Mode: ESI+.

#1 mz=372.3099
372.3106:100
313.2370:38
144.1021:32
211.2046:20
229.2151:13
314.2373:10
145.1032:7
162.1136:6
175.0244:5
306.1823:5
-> The ion is C21H42NO4+. Estimated probability 0.99. Observed at 8.3 min.
Fragment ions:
144.1021 C7H14NO2+
211.2046 C14H27O+
229.2151 C14H29O2+
313.2370 C18H33O4+
372.3106 C21H42NO4+ precursor

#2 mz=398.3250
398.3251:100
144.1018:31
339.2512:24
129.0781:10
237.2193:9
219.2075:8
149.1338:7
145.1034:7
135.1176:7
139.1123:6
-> The ion is C23H44NO4+. Estimated probability 0.99. Observed at 8.6 min.
Fragment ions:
135.1176 C10H15+
139.1123 C9H15O+
144.1018 C7H14NO2+
237.2193 C16H29O+
339.2512 C20H35O4+
398.3251 C23H44NO4+ precursor

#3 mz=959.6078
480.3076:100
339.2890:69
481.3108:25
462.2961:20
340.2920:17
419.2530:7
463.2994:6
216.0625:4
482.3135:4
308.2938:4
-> The ion is C46H93N2O14P2+. Estimated probability 0.97. Observed at 8.8 min.
Fragment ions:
216.0625 C5H15NO6P+

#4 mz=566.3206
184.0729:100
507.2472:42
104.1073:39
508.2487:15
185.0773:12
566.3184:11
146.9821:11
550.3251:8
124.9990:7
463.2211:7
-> The ion is C28H50NNaO7P+. Estimated probability 1.00. Observed at 8.5 min.
Fragment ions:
104.1073 C5H14NO+
146.9821 C2H5NaO4P+
463.2211 C23H37NaO6P+
507.2472 C25H41NaO7P+
566.3184 C28H50NNaO7P+ precursor

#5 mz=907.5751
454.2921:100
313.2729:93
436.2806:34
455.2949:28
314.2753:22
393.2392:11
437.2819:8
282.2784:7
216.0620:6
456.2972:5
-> The ion is C42H89N2O14P2+. Likely class: Glycerophospholipids. Estimated probability 1.00. Observed at 8.6 min.
Fragment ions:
216.0620 C5H15NO6P+
282.2784 C18H36NO+
313.2729 C19H37O3+

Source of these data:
Sample origin: Homo sapiens
Acquired on: maXis
Study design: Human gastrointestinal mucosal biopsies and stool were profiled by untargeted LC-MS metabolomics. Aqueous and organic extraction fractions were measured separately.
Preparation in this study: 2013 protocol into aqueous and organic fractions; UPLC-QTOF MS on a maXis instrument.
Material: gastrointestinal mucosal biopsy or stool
Method: aqueous extract, maXis
Project: Human dataset
Tags: Human, Gastrointestinal tract
